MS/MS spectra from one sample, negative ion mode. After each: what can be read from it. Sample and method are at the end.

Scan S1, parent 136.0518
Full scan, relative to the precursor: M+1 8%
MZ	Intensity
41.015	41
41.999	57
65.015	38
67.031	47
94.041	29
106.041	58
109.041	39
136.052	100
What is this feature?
Fragments: 106.041 C5H4N3-, 67.031 C3H3N2-, 41.999 CNO-. The ion is C6H6N3O-. RT 0.1 min. Collision energy 77.

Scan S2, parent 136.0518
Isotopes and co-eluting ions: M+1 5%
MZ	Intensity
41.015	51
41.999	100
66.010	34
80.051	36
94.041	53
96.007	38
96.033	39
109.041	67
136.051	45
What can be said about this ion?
Peaks explained: 109.041 C5H5N2O-, 94.041 C4H4N3-, 80.051 C5H6N-, 41.999 CNO-. The ion is C6H6N3O-. RT 0.7 min. Collision energy 77.

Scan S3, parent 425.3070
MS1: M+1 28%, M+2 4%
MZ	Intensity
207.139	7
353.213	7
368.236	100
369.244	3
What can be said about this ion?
Main product ions: 353.213 C23H29O3-, 207.139 C13H19O2-. C28H41O3-; most likely C28H42O3 as [M-H]-. No structure assigned. RT 0.7 min. Collision energy 77.
Structure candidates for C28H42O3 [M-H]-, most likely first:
CC(C)(C)c1cc(O)cc(C(C)(C)C)c1Oc1c(C(C)(C)C)cc(O)cc1C(C)(C)C, p=0.11
CC(C)(C)c1cc(Oc2cc(C(C)(C)C)c(O)c(C(C)(C)C)c2)cc(C(C)(C)C)c1O, p=0.08
CC(C)(C)c1cc(Oc2cc(C(C)(C)C)c(O)cc2C(C)(C)C)c(C(C)(C)C)cc1O, p=0.04
3,5-dibutyl-4-(2,6-dibutyl-4-hydroxyphenoxy)phenol, CCCCc1cc(O)cc(CCCC)c1Oc1c(CCCC)cc(O)cc1CCCC, p=0.04
other, p=0.73

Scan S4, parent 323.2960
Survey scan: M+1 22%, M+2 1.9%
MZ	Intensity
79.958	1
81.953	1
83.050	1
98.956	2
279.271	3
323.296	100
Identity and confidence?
Main product ions: 279.271 C19H35O-, 83.050 C5H7O-. C21H39O2-; most likely C21H40O2 as [M-H]-. No structure assigned. RT 0.7 min. Collision energy 77.

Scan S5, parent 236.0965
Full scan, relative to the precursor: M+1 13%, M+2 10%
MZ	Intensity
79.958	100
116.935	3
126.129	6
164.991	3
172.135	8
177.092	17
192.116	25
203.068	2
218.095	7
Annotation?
Assigned ions: 172.135 C9H18NO2-, 126.129 C8H16N-. C9H18NO4S-; most likely C9H19NO4S as [M-H]-. No structure assigned. RT 1.5 min. Collision energy 77.
Structure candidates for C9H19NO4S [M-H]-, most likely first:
(dibutylamino)-oxomethanesulfonic acid, CCCCN(CCCC)C(=O)S(=O)(=O)O, p=0.10
other, p=0.90

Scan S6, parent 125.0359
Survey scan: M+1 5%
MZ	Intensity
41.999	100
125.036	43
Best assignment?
The ion is C5H5N2O2-. RT 1.6 min. Collision energy 77.
Structure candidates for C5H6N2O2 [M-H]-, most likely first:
Thymine, Cc1cnc(O)nc1O, p=0.16
other, p=0.84

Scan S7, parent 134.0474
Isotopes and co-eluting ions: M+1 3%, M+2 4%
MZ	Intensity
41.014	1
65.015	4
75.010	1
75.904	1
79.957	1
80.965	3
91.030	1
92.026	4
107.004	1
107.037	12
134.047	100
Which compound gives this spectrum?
Fragment formulas: 107.037 C4H3N4-, 92.026 C4H2N3-. The ion is C5H4N5-. RT 2.3 min. Collision energy 77.

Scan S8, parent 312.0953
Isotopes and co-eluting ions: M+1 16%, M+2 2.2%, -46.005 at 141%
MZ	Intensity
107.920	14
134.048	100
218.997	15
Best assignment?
The ion is C11H14N5O6-. RT 2.4 min. Collision energy 77.

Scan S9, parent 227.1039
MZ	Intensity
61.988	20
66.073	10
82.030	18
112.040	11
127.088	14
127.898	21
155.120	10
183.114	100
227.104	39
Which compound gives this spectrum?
Fragments: 183.114 C9H15N2O2-, 127.088 C6H11N2O-, 82.030 C4H4NO-. The ion is C10H15N2O4-. Likely class: Carboxylic acids and derivatives. RT 5.0 min. Collision energy 77.

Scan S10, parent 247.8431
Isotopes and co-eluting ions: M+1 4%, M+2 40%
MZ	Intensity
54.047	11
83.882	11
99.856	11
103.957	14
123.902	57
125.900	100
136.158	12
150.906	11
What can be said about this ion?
Not annotated. RT 6.0 min. Collision energy 77.

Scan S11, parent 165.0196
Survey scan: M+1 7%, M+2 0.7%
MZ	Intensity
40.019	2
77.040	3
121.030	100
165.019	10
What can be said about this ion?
C8H5O4-; most likely C8H6O4 as [M-H]-. No structure assigned. RT 6.8 min. Collision energy 77.
Structure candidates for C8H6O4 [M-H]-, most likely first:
Terephthalic acid, O=C(O)c1ccc(C(=O)O)cc1, p=0.41
other, p=0.59

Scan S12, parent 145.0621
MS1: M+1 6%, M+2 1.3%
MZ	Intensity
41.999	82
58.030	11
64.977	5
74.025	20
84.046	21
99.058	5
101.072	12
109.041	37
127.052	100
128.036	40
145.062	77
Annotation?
Fragment formulas: 128.036 C5H6NO3-, 127.052 C5H7N2O2-, 41.999 CNO-. The ion is C5H9N2O3-. Likely class: Carboxylic acids and derivatives. RT 9.9 min. Collision energy 77.

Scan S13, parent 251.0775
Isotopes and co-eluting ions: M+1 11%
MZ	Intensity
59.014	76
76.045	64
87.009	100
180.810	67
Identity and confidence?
Fragments: 87.009 C3H3O3-, 59.014 C2H3O2-. The ion is C9H15O8-. RT 10.2 min. Collision energy 77.
Structure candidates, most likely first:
Diethyl tartrate, CCOC(=O)C(O)C(O)C(=O)OCC as [M+HCOO]-, p=0.30
[(2R,3R,4R,5R)-2,3,4,5,6-pentahydroxyhexyl] 2-oxopropanoate, CC(=O)C(=O)OCC(O)C(O)C(O)C(O)CO as [M-H]-, p=0.10
O=C(O)C1(O)CC(O)C(O)C(CC(O)CO)O1 as [M-H]- (in silico), p=0.03
other, p=0.57

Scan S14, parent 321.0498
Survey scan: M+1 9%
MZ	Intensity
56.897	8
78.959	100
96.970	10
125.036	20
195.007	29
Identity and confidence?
Fragments: 195.007 C5H8O6P-, 125.036 C5H5N2O2-, 78.959 O3P-. The ion is C10H14N2O8P-. Likely class: Pyrimidine nucleotides. RT 10.3 min. Collision energy 77.

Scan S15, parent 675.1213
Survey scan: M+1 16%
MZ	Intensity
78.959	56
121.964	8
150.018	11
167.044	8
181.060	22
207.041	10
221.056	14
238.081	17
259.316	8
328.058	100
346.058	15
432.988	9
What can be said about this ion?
Unknown. RT 11.3 min. Collision energy 77.

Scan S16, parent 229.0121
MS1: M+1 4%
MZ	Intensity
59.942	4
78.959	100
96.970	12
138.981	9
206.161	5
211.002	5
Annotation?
Fragments: 138.981 C2H4O5P-, 96.970 H2O4P-, 78.959 O3P-. The ion is C5H10O8P-. RT 12.0 min. Collision energy 77.

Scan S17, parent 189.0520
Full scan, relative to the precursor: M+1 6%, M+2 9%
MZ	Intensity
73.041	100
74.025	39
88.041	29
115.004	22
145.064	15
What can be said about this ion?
Fragment formulas: 74.025 C2H4NO2-, 73.041 C2H5N2O-. The ion is C6H9N2O5-. Likely class: Carboxylic acids and derivatives. RT 13.1 min. Collision energy 77.

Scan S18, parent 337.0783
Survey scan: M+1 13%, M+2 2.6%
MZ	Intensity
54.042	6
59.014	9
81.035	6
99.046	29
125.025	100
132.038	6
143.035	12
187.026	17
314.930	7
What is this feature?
Assigned ions: 187.026 C7H7O6-, 143.035 C6H7O4-, 125.025 C6H5O3-, 99.046 C5H7O2-. C12H17O11-; most likely C12H18O11 as [M-H]-. No structure assigned. RT 14.0 min. Collision energy 77.
Structure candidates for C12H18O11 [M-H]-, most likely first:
O=C(O)CC(CC(=O)O)(CC(=O)O)OC1OCC(O)C(O)C1O (in silico), p=0.15
other, p=0.85

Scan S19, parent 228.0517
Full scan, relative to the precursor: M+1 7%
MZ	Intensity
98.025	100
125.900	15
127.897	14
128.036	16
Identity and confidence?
Peaks explained: 128.036 C5H6NO3-, 98.025 C4H4NO2-. C9H10NO6-; most likely C9H11NO6 as [M-H]-. No structure assigned. Likely class: Carboxylic acids and derivatives. RT 14.6 min. Collision energy 77.
Structure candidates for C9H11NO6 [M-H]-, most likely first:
2-(2,5-dioxopyrrolidin-1-yl)pentanedioic acid, O=C(O)CCC(C(=O)O)N1C(=O)CCC1=O, p=0.48
other, p=0.52

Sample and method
MS platform: Thermo Orbitrap Exploris 240
Sample: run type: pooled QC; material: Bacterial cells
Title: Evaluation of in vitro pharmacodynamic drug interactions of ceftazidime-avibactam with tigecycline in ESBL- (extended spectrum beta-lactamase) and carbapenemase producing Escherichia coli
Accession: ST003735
